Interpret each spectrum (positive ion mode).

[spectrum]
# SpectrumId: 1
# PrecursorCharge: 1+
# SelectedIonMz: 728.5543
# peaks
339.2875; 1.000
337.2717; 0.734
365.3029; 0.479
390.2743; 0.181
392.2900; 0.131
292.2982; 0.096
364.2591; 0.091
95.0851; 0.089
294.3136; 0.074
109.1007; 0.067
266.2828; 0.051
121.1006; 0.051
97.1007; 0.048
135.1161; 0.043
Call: Likely formula C41H78NO7P ([M+H]+, ion C41H79NO7P+). Likely class: Glycerophospholipids. tR 57.2 min.
Peak formulas, by exact mass: 392.2900 = C20H43NO4P+ | 390.2743 = C20H41NO4P+ | 365.3029 = C23H41O3+ | 364.2591 = C18H39NO4P+ | 339.2875 = C21H39O3+ | 337.2717 = C21H37O3+ | 294.3136 = C20H40N+ | 292.2982 = C20H38N+ | 266.2828 = C18H36N+ | 135.1161 = C10H15+ | 121.1006 = C9H13+ | 109.1007 = C8H13+ | 97.1007 = C7H13+ | 95.0851 = C7H11+

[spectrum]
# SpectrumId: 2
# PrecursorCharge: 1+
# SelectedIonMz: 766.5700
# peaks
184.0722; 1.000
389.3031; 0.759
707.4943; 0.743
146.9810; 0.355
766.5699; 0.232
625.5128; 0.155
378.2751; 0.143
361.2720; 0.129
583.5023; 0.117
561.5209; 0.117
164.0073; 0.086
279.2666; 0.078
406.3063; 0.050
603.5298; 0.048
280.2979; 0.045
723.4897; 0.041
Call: The ion is C44H81NO7P+. Likely class: Glycerophospholipids. tR 57.4 min.
Peak formulas, by exact mass: 766.5699 = precursor | 625.5128 = C34H74O7P+ | 603.5298 = C39H71O4+ | 561.5209 = C37H69O3+ | 406.3063 = C21H45NO4P+ | 389.3031 = C25H41O3+ | 378.2751 = C19H41NO4P+ | 361.2720 = C23H37O3+ | 280.2979 = C19H38N+ | 279.2666 = C19H35O+ | 184.0722 = C5H15NO4P+

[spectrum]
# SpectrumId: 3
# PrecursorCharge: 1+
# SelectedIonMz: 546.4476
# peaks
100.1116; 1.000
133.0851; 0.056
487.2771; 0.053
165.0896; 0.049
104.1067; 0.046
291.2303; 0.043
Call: The ion is C34H60NO4+. tR 60.3 min.
Peak formulas, by exact mass: 291.2303 = C19H31O2+ | 165.0896 = C10H13O2+ | 104.1067 = C5H14NO+ | 100.1116 = C6H14N+

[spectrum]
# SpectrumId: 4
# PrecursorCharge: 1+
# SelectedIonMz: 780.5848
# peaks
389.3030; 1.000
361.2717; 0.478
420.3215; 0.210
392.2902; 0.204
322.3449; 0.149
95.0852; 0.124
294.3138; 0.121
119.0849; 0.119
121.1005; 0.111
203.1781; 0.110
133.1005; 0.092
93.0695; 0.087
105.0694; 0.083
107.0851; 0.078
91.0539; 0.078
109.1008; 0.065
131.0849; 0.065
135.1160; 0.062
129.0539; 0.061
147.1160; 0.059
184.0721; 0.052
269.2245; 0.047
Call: The ion is C45H83NO7P+. Likely class: Glycerophospholipids. tR 60.0 min.
Peak formulas, by exact mass: 420.3215 = C22H47NO4P+ | 392.2902 = C20H43NO4P+ | 389.3030 = C25H41O3+ | 361.2717 = C23H37O3+ | 322.3449 = C22H44N+ | 294.3138 = C20H40N+ | 269.2245 = C20H29+ | 203.1781 = C15H23+ | 184.0721 = C5H15NO4P+ | 147.1160 = C11H15+ | 135.1160 = C10H15+ | 133.1005 = C10H13+ | 131.0849 = C10H11+ | 129.0539 = C6H9O3+ | 121.1005 = C9H13+ | 119.0849 = C9H11+ | 109.1008 = C8H13+ | 107.0851 = C8H11+ | 105.0694 = C8H9+ | 95.0852 = C7H11+ | 93.0695 = C7H9+ | 91.0539 = C7H7+

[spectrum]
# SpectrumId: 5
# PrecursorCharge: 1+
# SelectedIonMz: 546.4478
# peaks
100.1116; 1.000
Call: The ion is C34H60NO4+. tR 58.9 min.
Peak formulas, by exact mass: 100.1116 = C6H14N+

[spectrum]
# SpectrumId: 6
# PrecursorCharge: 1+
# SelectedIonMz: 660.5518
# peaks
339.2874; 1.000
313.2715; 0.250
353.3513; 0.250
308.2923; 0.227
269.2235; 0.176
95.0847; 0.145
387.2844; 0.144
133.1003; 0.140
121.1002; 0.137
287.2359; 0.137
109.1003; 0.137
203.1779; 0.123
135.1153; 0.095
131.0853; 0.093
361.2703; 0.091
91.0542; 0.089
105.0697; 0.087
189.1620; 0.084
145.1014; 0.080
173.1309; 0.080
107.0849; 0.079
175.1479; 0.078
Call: The ion is C41H74NO5+. Likely class: Glycerolipids. tR 56.7 min.
Peak formulas, by exact mass: 339.2874 = C21H39O3+ | 313.2715 = C19H37O3+ | 308.2923 = C20H38NO+ | 287.2359 = C20H31O+ | 203.1779 = C15H23+ | 189.1620 = C14H21+ | 175.1479 = C13H19+ | 173.1309 = C13H17+ | 145.1014 = C11H13+ | 135.1153 = C10H15+ | 133.1003 = C10H13+ | 131.0853 = C10H11+ | 121.1002 = C9H13+ | 109.1003 = C8H13+ | 107.0849 = C8H11+ | 105.0697 = C8H9+ | 95.0847 = C7H11+ | 91.0542 = C7H7+

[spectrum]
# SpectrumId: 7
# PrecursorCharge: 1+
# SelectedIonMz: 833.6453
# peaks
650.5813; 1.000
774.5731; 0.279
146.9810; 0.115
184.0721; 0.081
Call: Likely formula C47H91N2O6P ([M+Na]+, ion C47H91N2NaO6P+). Likely class: Sphingolipids. tR 59.0 min.
Peak formulas, by exact mass: 774.5731 = C44H82NNaO6P+ (loss of C3H9N) | 146.9810 = C2H5NaO4P+

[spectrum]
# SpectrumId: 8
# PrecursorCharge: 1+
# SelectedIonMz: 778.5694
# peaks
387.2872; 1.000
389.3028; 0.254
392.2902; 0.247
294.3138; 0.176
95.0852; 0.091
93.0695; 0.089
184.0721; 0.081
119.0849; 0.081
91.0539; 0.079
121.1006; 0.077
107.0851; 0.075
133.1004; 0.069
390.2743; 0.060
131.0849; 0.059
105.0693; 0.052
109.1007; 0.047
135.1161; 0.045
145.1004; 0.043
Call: The ion is C45H81NO7P+. Likely class: Glycerophospholipids. tR 57.5 min.
Peak formulas, by exact mass: 392.2902 = C20H43NO4P+ | 390.2743 = C20H41NO4P+ | 389.3028 = C25H41O3+ | 387.2872 = C25H39O3+ | 294.3138 = C20H40N+ | 184.0721 = C5H15NO4P+ | 145.1004 = C11H13+ | 135.1161 = C10H15+ | 133.1004 = C10H13+ | 131.0849 = C10H11+ | 121.1006 = C9H13+ | 119.0849 = C9H11+ | 109.1007 = C8H13+ | 107.0851 = C8H11+ | 105.0693 = C8H9+ | 95.0852 = C7H11+ | 93.0695 = C7H9+ | 91.0539 = C7H7+

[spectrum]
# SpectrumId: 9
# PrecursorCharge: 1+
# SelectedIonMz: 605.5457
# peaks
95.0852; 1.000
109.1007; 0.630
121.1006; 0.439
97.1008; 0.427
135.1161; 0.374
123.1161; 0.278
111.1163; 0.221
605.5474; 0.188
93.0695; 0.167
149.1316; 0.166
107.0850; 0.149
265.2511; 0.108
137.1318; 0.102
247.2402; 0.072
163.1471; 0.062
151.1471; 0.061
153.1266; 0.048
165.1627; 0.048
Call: Likely formula C39H74O5 ([M+H-H2O]+, ion C39H73O4+). Likely class: Glycerolipids. tR 57.3 min.
Peak formulas, by exact mass: 605.5474 = precursor | 265.2511 = C18H33O+ | 247.2402 = C18H31+ | 165.1627 = C12H21+ | 163.1471 = C12H19+ | 153.1266 = C10H17O+ | 151.1471 = C11H19+ | 149.1316 = C11H17+ | 137.1318 = C10H17+ | 135.1161 = C10H15+ | 123.1161 = C9H15+ | 121.1006 = C9H13+ | 111.1163 = C8H15+ | 109.1007 = C8H13+ | 107.0850 = C8H11+ | 97.1008 = C7H13+ | 95.0852 = C7H11+ | 93.0695 = C7H9+

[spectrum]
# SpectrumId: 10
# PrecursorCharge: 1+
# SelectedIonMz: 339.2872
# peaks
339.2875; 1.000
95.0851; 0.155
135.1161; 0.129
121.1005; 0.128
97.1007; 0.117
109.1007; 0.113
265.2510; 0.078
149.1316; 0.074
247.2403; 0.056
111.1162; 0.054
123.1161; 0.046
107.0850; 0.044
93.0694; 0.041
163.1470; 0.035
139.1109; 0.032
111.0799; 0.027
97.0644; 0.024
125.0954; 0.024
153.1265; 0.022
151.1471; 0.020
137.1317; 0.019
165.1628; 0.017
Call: The ion is C21H39O3+. tR 58.7 min.
Peak formulas, by exact mass: 339.2875 = precursor | 265.2510 = C18H33O+ (loss of C3H6O2) | 247.2403 = C18H31+ (loss of C3H8O3) | 165.1628 = C12H21+ | 163.1470 = C12H19+ | 153.1265 = C10H17O+ | 151.1471 = C11H19+ | 149.1316 = C11H17+ | 139.1109 = C9H15O+ | 137.1317 = C10H17+ | 135.1161 = C10H15+ | 125.0954 = C8H13O+ | 123.1161 = C9H15+ | 121.1005 = C9H13+ | 111.1162 = C8H15+ | 111.0799 = C7H11O+ | 109.1007 = C8H13+ | 107.0850 = C8H11+ | 97.1007 = C7H13+ | 97.0644 = C6H9O+ | 95.0851 = C7H11+ | 93.0694 = C7H9+

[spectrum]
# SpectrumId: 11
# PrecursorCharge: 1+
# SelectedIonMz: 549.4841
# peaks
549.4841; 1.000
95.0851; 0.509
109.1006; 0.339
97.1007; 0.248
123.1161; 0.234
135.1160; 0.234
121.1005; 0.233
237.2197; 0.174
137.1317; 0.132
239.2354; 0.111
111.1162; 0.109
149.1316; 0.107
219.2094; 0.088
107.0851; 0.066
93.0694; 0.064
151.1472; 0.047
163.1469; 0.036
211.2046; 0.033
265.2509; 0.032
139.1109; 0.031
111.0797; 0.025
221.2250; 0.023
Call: The ion is C35H65O4+. Likely class: Glycerolipids. tR 56.2 min.
Peak formulas, by exact mass: 549.4841 = precursor | 265.2509 = C18H33O+ | 239.2354 = C16H31O+ | 237.2197 = C16H29O+ | 221.2250 = C16H29+ | 219.2094 = C16H27+ | 211.2046 = C14H27O+ | 163.1469 = C12H19+ | 151.1472 = C11H19+ | 149.1316 = C11H17+ | 139.1109 = C9H15O+ | 137.1317 = C10H17+ | 135.1160 = C10H15+ | 123.1161 = C9H15+ | 121.1005 = C9H13+ | 111.1162 = C8H15+ | 111.0797 = C7H11O+ | 109.1006 = C8H13+ | 107.0851 = C8H11+ | 97.1007 = C7H13+ | 95.0851 = C7H11+ | 93.0694 = C7H9+

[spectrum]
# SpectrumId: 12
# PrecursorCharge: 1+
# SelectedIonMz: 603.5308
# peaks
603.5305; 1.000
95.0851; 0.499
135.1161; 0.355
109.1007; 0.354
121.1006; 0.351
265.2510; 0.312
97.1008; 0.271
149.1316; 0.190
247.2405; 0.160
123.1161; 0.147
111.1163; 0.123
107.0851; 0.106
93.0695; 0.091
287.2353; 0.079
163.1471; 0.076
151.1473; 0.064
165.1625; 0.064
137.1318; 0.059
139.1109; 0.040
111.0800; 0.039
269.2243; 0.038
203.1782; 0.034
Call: Likely formula C39H72O5 ([M+H-H2O]+, ion C39H71O4+). Likely class: Glycerolipids. tR 59.0 min.
Peak formulas, by exact mass: 603.5305 = precursor | 287.2353 = C20H31O+ | 269.2243 = C20H29+ | 265.2510 = C18H33O+ | 247.2405 = C18H31+ | 203.1782 = C15H23+ | 165.1625 = C12H21+ | 163.1471 = C12H19+ | 151.1473 = C11H19+ | 149.1316 = C11H17+ | 139.1109 = C9H15O+ | 137.1318 = C10H17+ | 135.1161 = C10H15+ | 123.1161 = C9H15+ | 121.1006 = C9H13+ | 111.1163 = C8H15+ | 111.0800 = C7H11O+ | 109.1007 = C8H13+ | 107.0851 = C8H11+ | 97.1008 = C7H13+ | 95.0851 = C7H11+ | 93.0695 = C7H9+

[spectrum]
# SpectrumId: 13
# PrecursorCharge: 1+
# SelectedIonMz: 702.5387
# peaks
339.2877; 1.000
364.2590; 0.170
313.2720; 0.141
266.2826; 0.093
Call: Likely formula C39H76NO7P ([M+H]+, ion C39H77NO7P+). Likely class: Glycerophospholipids. tR 56.8 min.
Peak formulas, by exact mass: 364.2590 = C18H39NO4P+ | 339.2877 = C21H39O3+ | 313.2720 = C19H37O3+ | 266.2826 = C18H36N+

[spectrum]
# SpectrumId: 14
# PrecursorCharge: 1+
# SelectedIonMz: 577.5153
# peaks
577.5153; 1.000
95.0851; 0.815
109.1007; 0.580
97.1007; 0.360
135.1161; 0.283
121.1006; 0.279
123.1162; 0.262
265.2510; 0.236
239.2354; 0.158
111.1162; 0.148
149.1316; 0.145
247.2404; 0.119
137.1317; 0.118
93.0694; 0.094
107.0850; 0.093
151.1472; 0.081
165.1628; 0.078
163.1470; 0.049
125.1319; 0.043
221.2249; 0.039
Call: The ion is C37H69O4+. Likely class: Glycerolipids. tR 58.6 min.
Peak formulas, by exact mass: 577.5153 = precursor | 265.2510 = C18H33O+ | 247.2404 = C18H31+ | 239.2354 = C16H31O+ | 221.2249 = C16H29+ | 165.1628 = C12H21+ | 163.1470 = C12H19+ | 151.1472 = C11H19+ | 149.1316 = C11H17+ | 137.1317 = C10H17+ | 135.1161 = C10H15+ | 125.1319 = C9H17+ | 123.1162 = C9H15+ | 121.1006 = C9H13+ | 111.1162 = C8H15+ | 109.1007 = C8H13+ | 107.0850 = C8H11+ | 97.1007 = C7H13+ | 95.0851 = C7H11+ | 93.0694 = C7H9+

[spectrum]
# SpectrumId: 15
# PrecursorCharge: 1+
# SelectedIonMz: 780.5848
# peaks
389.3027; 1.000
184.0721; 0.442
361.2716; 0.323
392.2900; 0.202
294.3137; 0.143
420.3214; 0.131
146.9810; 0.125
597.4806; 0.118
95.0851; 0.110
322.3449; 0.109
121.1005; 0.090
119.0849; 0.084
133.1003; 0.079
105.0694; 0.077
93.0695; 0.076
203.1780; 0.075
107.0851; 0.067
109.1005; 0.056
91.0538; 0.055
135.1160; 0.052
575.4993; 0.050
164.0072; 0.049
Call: The ion is C45H83NO7P+. Likely class: Glycerophospholipids. tR 61.2 min.
Peak formulas, by exact mass: 597.4806 = C32H70O7P+ | 575.4993 = C37H67O4+ | 420.3214 = C22H47NO4P+ | 392.2900 = C20H43NO4P+ | 389.3027 = C25H41O3+ | 361.2716 = C23H37O3+ | 322.3449 = C22H44N+ | 294.3137 = C20H40N+ | 203.1780 = C15H23+ | 184.0721 = C5H15NO4P+ | 135.1160 = C10H15+ | 133.1003 = C10H13+ | 121.1005 = C9H13+ | 119.0849 = C9H11+ | 109.1005 = C8H13+ | 107.0851 = C8H11+ | 105.0694 = C8H9+ | 95.0851 = C7H11+ | 93.0695 = C7H9+ | 91.0538 = C7H7+

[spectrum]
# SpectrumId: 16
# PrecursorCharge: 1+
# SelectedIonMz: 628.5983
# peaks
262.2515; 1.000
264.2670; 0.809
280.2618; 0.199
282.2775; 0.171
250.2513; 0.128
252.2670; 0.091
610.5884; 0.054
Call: Level 3: Cer 42:3;O2 | C42H79NO3 | [M+H-H2O]+. Only the total of carbons and double bonds is known. tR 59.8 min.
Peak formulas, by exact mass: 610.5884 = C42H76NO+ (loss of H2O) | 282.2775 = C18H36NO+ | 280.2618 = C18H34NO+ | 264.2670 = C18H34N+ | 262.2515 = C18H32N+ | 252.2670 = C17H34N+ | 250.2513 = C17H32N+

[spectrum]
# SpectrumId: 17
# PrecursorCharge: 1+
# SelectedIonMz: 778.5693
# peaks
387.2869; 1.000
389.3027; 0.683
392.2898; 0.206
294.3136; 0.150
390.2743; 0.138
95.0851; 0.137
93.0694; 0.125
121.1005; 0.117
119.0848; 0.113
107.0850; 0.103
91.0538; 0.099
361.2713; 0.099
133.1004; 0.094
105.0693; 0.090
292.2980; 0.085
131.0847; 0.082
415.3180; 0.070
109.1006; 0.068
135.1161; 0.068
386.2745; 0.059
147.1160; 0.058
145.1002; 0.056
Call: The ion is C45H81NO7P+. Likely class: Glycerophospholipids. tR 56.4 min.
Peak formulas, by exact mass: 415.3180 = C27H43O3+ | 392.2898 = C20H43NO4P+ | 390.2743 = C20H41NO4P+ | 389.3027 = C25H41O3+ | 387.2869 = C25H39O3+ | 361.2713 = C23H37O3+ | 294.3136 = C20H40N+ | 292.2980 = C20H38N+ | 147.1160 = C11H15+ | 145.1002 = C11H13+ | 135.1161 = C10H15+ | 133.1004 = C10H13+ | 131.0847 = C10H11+ | 121.1005 = C9H13+ | 119.0848 = C9H11+ | 109.1006 = C8H13+ | 107.0850 = C8H11+ | 105.0693 = C8H9+ | 95.0851 = C7H11+ | 93.0694 = C7H9+ | 91.0538 = C7H7+

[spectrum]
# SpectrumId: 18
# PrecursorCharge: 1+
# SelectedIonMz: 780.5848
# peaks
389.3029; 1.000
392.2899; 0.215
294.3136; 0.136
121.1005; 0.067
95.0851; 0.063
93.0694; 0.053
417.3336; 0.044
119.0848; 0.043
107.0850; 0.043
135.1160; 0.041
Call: The ion is C45H83NO7P+. Likely class: Glycerophospholipids. tR 58.9 min.
Peak formulas, by exact mass: 417.3336 = C27H45O3+ | 392.2899 = C20H43NO4P+ | 389.3029 = C25H41O3+ | 294.3136 = C20H40N+ | 135.1160 = C10H15+ | 121.1005 = C9H13+ | 119.0848 = C9H11+ | 107.0850 = C8H11+ | 95.0851 = C7H11+ | 93.0694 = C7H9+

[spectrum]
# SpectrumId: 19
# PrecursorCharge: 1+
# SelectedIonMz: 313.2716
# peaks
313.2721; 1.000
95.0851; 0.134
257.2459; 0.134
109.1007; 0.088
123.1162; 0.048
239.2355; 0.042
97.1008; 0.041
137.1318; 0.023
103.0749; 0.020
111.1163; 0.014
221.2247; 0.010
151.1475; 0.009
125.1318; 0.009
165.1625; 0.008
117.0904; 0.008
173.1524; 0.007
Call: The ion is C19H37O3+. Likely class: Glycerolipids. tR 58.5 min.
Peak formulas, by exact mass: 313.2721 = precursor | 257.2459 = C16H33O2+ (loss of C3H4O) | 239.2355 = C16H31O+ (loss of C3H6O2) | 221.2247 = C16H29+ (loss of C3H8O3) | 173.1524 = C10H21O2+ | 165.1625 = C12H21+ | 151.1475 = C11H19+ | 137.1318 = C10H17+ | 125.1318 = C9H17+ | 123.1162 = C9H15+ | 117.0904 = C6H13O2+ | 111.1163 = C8H15+ | 109.1007 = C8H13+ | 103.0749 = C5H11O2+ | 97.1008 = C7H13+ | 95.0851 = C7H11+

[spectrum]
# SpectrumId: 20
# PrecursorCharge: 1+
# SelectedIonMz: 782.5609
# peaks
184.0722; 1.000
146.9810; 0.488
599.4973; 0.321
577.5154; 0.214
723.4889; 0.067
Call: The ion is C42H82NNaO8P+. Likely class: Glycerophospholipids. tR 56.7 min.
Peak formulas, by exact mass: 723.4889 = C39H73NaO8P+ (loss of C3H9N) | 599.4973 = C37H68NaO4+ | 146.9810 = C2H5NaO4P+

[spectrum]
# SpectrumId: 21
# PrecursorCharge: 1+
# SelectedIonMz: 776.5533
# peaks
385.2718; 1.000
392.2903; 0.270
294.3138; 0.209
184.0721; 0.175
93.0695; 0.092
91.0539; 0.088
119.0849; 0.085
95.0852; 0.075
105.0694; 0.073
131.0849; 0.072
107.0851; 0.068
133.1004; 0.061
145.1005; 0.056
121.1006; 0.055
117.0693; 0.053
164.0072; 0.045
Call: The ion is C45H79NO7P+. Likely class: Glycerophospholipids. tR 56.1 min.
Peak formulas, by exact mass: 392.2903 = C20H43NO4P+ | 385.2718 = C25H37O3+ | 294.3138 = C20H40N+ | 184.0721 = C5H15NO4P+ | 145.1005 = C11H13+ | 133.1004 = C10H13+ | 131.0849 = C10H11+ | 121.1006 = C9H13+ | 119.0849 = C9H11+ | 117.0693 = C9H9+ | 107.0851 = C8H11+ | 105.0694 = C8H9+ | 95.0852 = C7H11+ | 93.0695 = C7H9+ | 91.0539 = C7H7+

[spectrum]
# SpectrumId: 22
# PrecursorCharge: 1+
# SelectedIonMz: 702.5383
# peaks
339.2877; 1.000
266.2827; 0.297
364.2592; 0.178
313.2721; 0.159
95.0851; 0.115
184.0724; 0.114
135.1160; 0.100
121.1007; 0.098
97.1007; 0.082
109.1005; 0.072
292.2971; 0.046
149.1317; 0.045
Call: Likely formula C39H76NO7P ([M+H]+, ion C39H77NO7P+). Likely class: Glycerophospholipids. tR 58.9 min.
Peak formulas, by exact mass: 364.2592 = C18H39NO4P+ | 339.2877 = C21H39O3+ | 313.2721 = C19H37O3+ | 266.2827 = C18H36N+ | 184.0724 = C5H15NO4P+ | 149.1317 = C11H17+ | 135.1160 = C10H15+ | 121.1007 = C9H13+ | 109.1005 = C8H13+ | 97.1007 = C7H13+ | 95.0851 = C7H11+

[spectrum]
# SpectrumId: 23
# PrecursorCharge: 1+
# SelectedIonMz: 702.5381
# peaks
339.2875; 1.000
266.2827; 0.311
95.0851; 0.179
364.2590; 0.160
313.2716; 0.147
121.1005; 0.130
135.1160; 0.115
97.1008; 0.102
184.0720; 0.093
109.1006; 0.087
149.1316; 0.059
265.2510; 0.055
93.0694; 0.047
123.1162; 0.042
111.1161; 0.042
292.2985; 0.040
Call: Likely formula C39H76NO7P ([M+H]+, ion C39H77NO7P+). Likely class: Glycerophospholipids. tR 57.8 min.
Peak formulas, by exact mass: 364.2590 = C18H39NO4P+ | 339.2875 = C21H39O3+ | 313.2716 = C19H37O3+ | 292.2985 = C20H38N+ | 266.2827 = C18H36N+ | 265.2510 = C18H33O+ | 184.0720 = C5H15NO4P+ | 149.1316 = C11H17+ | 135.1160 = C10H15+ | 123.1162 = C9H15+ | 121.1005 = C9H13+ | 111.1161 = C8H15+ | 109.1006 = C8H13+ | 97.1008 = C7H13+ | 95.0851 = C7H11+ | 93.0694 = C7H9+

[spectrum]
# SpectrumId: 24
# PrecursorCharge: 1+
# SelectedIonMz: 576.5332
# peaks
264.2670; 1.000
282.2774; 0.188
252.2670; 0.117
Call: Lipid: Cer 18:1;O2/19:2 (C37H69NO3, [M+H]+). Double-bond positions are not determined. tR 59.3 min.
Peak formulas, by exact mass: 282.2774 = C18H36NO+ | 264.2670 = C18H34N+ | 252.2670 = C17H34N+

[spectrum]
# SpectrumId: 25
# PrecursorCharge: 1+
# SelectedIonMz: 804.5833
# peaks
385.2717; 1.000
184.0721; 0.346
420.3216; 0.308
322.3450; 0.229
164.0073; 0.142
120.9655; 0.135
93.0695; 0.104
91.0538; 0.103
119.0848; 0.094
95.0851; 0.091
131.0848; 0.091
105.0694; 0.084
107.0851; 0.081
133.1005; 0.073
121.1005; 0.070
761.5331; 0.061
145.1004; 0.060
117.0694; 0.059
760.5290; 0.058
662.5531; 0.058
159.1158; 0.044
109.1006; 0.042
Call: The ion is C47H83NO7P+. Likely class: Glycerophospholipids. tR 58.6 min.
Peak formulas, by exact mass: 420.3216 = C22H47NO4P+ | 385.2717 = C25H37O3+ | 322.3450 = C22H44N+ | 184.0721 = C5H15NO4P+ | 159.1158 = C12H15+ | 145.1004 = C11H13+ | 133.1005 = C10H13+ | 131.0848 = C10H11+ | 121.1005 = C9H13+ | 119.0848 = C9H11+ | 117.0694 = C9H9+ | 109.1006 = C8H13+ | 107.0851 = C8H11+ | 105.0694 = C8H9+ | 95.0851 = C7H11+ | 93.0695 = C7H9+ | 91.0538 = C7H7+

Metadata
Organism: Mus musculus
Mass spectrometer: LTQ Orbitrap Velos
Material: lung
Treatment: mock infection (PBS)
Method: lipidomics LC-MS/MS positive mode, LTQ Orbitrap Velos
Time: 2 days
Title: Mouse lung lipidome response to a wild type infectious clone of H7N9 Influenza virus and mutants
